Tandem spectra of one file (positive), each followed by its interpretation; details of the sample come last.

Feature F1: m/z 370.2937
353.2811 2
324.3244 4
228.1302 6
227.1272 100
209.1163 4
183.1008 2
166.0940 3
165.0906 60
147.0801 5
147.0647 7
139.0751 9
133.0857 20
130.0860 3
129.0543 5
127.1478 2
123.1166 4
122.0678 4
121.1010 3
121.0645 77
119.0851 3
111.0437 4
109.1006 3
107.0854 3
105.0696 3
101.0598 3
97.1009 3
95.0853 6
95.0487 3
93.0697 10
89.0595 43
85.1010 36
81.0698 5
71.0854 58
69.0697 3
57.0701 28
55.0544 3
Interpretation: Assigned ions: 227.1272 C12H19O4+, 165.0906 C10H13O2+, 121.0645 C8H9O+. C21H40NO4+; most likely C21H36O4 as [M+NH4]+. No structure assigned. Likely class: Phenol ethers. Confidence 0.96. Retention 7.1 min.
Structure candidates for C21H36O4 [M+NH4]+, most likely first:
  CCCCCCC(C)(C)c1ccc(OCCOCCOCCO)cc1 30%
  something else 70%

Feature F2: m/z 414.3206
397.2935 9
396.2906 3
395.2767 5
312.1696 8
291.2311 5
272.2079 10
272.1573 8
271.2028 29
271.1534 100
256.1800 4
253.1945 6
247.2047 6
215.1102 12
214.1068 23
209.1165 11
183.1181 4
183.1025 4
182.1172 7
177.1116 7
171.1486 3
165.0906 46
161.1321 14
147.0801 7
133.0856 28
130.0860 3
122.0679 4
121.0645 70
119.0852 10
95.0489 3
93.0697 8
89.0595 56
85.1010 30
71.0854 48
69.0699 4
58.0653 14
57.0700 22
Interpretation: Peaks explained: 271.1534 C14H23O5+, 121.0645 C8H9O+, 71.0854 C5H11+. Ion formula C23H44NO5+; adduct and structure open. Confidence 0.99. Retention 7.1 min.

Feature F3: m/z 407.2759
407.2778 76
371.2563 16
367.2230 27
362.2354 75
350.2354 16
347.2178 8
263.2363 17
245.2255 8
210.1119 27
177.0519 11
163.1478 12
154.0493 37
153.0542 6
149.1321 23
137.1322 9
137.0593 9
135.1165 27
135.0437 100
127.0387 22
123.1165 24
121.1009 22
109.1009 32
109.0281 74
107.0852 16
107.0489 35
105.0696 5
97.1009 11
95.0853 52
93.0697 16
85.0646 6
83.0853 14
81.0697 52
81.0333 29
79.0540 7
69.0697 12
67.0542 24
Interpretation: Ion formula C22H40NaO5+; adduct and structure open. Another ion of the same compound would help confirm this. Confidence 0.92. Retention 7.2 min.

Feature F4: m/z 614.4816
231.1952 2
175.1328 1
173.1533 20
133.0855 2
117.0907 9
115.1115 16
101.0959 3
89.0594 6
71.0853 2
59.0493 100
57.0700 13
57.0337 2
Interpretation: Fragments: 173.1533 C10H21O2+, 115.1115 C7H15O+, 59.0493 C3H7O+. C31H68NO10+; most likely C31H64O10 as [M+NH4]+. No structure assigned. Confidence 0.95. Retention 7.3 min.
Structure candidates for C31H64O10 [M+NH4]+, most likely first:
  CCCCOCC(C)OCC(C)OCC(C)OCC(C)OCC(C)OCC(C)OCC(C)OCC(C)OCC(C)O 46%
  CCCCOC(C)COC(C)COC(C)COC(C)COC(C)COC(C)COC(C)COC(C)COC(C)CO 9%
  something else 45%

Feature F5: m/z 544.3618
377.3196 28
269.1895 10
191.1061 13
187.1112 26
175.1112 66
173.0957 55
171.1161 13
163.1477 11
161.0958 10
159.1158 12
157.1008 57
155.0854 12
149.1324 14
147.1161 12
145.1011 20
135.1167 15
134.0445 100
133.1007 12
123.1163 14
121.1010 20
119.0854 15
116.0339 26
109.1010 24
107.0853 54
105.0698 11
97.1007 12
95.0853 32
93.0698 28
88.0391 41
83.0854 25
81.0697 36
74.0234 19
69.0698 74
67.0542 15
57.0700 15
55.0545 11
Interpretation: Peaks explained: 134.0445 C4H8NO4+, 69.0698 C5H9+. Ion formula C32H50NO6+; adduct and structure open. Confidence 0.91. Retention 7.3 min.

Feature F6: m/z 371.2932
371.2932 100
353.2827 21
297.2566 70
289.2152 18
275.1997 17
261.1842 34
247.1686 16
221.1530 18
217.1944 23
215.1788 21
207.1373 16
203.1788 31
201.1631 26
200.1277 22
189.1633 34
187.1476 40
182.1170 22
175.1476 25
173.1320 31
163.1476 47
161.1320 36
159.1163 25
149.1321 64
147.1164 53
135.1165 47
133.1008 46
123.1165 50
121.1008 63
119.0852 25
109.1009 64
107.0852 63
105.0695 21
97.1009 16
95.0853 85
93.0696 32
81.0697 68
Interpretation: Assigned ions: 297.2566 C22H33+, 95.0853 C7H11+, 81.0697 C6H9+. Ion formula C25H39O2+; adduct and structure open. Confidence 1.00. Retention 7.4 min.

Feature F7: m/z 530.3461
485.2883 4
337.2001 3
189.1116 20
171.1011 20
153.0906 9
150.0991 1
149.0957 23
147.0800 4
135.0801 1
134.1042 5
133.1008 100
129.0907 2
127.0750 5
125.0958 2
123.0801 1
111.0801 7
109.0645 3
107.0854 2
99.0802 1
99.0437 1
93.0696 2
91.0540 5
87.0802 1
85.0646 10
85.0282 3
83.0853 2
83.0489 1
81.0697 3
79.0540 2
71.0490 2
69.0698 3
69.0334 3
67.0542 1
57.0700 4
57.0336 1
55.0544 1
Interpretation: Peaks explained: 189.1116 C9H17O4+, 171.1011 C9H15O3+, 153.0906 C9H13O2+, 149.0957 C10H13O+, 133.1008 C10H13+, 85.0646 C5H9O+. Ion formula C31H48NO6+; adduct and structure open. Likely class: Benzene and substituted derivatives. Confidence 0.97. Retention 7.6 min.

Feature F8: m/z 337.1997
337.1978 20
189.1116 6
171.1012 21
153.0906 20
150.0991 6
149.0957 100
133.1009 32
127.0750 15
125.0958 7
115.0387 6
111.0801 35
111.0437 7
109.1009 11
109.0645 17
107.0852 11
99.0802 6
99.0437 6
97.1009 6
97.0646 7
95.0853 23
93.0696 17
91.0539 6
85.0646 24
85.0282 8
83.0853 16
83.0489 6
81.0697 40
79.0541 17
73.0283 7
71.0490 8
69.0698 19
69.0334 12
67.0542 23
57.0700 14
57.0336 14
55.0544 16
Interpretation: Main product ions: 149.0957 C10H13O+, 111.0801 C7H11O+, 81.0697 C6H9+. C19H29O5+; most likely C19H28O5 as [M+H]+. No structure assigned. Confidence 0.93. Retention 7.6 min.

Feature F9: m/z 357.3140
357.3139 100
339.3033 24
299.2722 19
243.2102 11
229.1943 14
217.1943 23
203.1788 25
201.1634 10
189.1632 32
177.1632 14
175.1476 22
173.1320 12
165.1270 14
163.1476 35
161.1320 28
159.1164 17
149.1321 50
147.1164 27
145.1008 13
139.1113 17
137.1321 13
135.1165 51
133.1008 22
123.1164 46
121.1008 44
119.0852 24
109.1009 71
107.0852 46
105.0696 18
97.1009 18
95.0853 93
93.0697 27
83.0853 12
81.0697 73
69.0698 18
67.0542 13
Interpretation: Assigned ions: 95.0853 C7H11+, 81.0697 C6H9+. Ion formula C25H41O+; adduct and structure open. Confidence 0.99. Retention 7.6 min.

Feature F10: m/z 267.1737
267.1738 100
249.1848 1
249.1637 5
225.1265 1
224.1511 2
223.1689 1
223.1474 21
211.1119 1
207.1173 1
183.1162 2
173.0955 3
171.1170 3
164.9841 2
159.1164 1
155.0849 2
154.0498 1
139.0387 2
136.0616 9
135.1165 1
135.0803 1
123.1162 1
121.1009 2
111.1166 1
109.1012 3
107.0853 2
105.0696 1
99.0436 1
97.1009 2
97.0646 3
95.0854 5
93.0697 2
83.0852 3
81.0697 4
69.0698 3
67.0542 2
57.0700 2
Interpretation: Fragment formulas: 249.1637 C19H21+, 223.1474 C17H19+, 95.0854 C7H11+, 83.0852 C6H11+, 81.0697 C6H9+, 69.0698 C5H9+. Ion formula C19H23O+; adduct and structure open. Confidence 0.99. Retention 7.7 min.
Structure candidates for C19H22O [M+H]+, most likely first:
  Cc1ccc2c(c1)CCC1C2=CCC2(C)C(=O)CCC12 7%
  CC12C=CC=CC1=CCC1C2=CCC2(C)C(=O)CCC12 5%
  CC1CC=C2C3=C(CCC21)C1(C)CCC(=O)C=C1C=C3 4%
  something else 84%

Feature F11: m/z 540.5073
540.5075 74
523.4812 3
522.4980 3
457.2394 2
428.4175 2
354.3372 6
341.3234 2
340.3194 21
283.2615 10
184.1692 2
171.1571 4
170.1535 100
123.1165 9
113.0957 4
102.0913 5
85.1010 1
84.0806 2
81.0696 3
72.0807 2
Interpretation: Best ion formula, uncertain: C32H66N3O3+. Confidence 0.61. Retention 7.7 min.

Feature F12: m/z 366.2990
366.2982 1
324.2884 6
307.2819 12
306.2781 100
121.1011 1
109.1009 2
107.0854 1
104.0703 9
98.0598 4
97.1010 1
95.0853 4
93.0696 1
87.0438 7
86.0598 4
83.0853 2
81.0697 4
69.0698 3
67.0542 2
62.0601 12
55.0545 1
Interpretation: Peaks explained: 324.2884 C20H38NO2+, 306.2781 C20H36NO+, 104.0703 C4H10NO2+, 95.0853 C7H11+, 87.0438 C4H7O2+, 62.0601 C2H8NO+. C22H40NO3+; most likely C22H39NO3 as [M+H]+. No structure assigned. Likely class: Fatty Acyls. Confidence 0.84. Retention 7.8 min.
Structure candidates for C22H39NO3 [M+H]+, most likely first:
  CCCCCC=CCC=CCCCCCCCC(=O)NCCOC(C)=O (in silico) 22%
  something else 78%

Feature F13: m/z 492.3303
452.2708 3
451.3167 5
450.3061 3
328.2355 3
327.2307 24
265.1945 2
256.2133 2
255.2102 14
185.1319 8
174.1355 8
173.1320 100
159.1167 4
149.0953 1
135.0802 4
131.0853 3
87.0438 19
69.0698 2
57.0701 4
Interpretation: Fragments: 327.2307 C22H31O2+, 173.1320 C13H17+. C28H46NO6+; most likely C28H42O6 as [M+NH4]+. No structure assigned. Likely class: Prenol lipids. Confidence 0.97. Retention 7.9 min.
Structure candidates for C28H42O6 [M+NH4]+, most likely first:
  CC(=O)OCCOCCOCCOC(=O)C1(C)CCCC2(C)c3ccc(C(C)C)cc3CCC12 (in silico) 21%
  something else 79%

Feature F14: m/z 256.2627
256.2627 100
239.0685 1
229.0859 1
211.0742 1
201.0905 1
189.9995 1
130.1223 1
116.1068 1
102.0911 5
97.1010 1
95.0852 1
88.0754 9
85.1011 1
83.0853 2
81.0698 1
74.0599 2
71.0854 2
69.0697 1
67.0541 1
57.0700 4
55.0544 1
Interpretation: Peaks explained: 102.0911 C5H12NO+, 88.0754 C4H10NO+. C16H33NO, seen as [M+H]+. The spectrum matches Palmitamide, CCCCCCCCCCCCCCCC(N)=O (MSI level 2). Branching and double-bond position are not determined by this spectrum. Belongs to Fatty Acyls. Retention 7.9 min.

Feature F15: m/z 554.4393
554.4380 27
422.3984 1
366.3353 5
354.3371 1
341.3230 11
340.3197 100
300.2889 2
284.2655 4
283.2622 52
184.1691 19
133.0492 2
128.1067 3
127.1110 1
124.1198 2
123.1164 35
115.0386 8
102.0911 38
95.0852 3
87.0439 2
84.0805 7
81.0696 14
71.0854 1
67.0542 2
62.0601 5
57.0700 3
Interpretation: Assigned ions: 340.3197 C21H42NO2+, 283.2622 C18H35O2+, 102.0911 C5H12NO+. Ion formula C32H60NO6+; adduct and structure open. Likely class: Fatty Acyls. Confidence 0.96. Retention 8.0 min.

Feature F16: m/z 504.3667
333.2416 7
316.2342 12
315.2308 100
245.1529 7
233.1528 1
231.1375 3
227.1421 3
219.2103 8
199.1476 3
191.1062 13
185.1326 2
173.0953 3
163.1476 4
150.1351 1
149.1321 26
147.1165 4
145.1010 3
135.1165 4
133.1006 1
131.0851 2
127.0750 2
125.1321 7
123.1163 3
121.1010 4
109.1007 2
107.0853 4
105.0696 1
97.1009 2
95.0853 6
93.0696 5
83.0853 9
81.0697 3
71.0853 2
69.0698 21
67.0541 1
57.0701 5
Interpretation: Fragment formulas: 315.2308 C21H31O2+, 219.2103 C16H27+, 191.1062 C12H15O2+, 149.1321 C11H17+, 83.0853 C6H11+, 69.0698 C5H9+. Ion formula C30H50NO5+; adduct and structure open. Confidence 0.96. Retention 8.0 min.

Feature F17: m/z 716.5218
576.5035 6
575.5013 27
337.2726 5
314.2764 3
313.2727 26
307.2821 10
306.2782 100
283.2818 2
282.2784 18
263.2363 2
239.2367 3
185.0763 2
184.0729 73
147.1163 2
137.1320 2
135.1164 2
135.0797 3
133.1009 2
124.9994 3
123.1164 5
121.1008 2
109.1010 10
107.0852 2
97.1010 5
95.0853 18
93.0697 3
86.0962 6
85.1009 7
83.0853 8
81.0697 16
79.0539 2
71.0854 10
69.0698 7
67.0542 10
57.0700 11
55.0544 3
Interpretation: Fragment formulas: 575.5013 C37H67O4+, 313.2727 C19H37O3+, 306.2782 C20H36NO+, 282.2784 C18H36NO+, 184.0729 C5H15NO4P+, 95.0853 C7H11+. Best ion formula, uncertain: C39H75NO8P+. Confidence 0.77. Retention 8.1 min.

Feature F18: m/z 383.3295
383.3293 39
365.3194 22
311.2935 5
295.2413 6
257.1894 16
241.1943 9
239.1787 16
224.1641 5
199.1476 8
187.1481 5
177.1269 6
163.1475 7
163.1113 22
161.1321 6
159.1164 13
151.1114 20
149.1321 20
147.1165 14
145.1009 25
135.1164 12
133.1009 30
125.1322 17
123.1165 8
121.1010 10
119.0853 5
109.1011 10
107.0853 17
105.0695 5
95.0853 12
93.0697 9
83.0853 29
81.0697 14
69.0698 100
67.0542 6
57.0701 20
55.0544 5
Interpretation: Fragments: 133.1009 C10H13+, 83.0853 C6H11+, 69.0698 C5H9+. Ion formula C27H43O+; adduct and structure open. Confidence 1.00. Retention 8.2 min.

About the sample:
Organism: Alternaria
MS platform: Q Exactive
Extract: ethyl acetate
Method: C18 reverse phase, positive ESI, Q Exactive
Time: 3 weeks
Material: fungal culture extract
Project: Chemical and Genetic Fungal Diversity
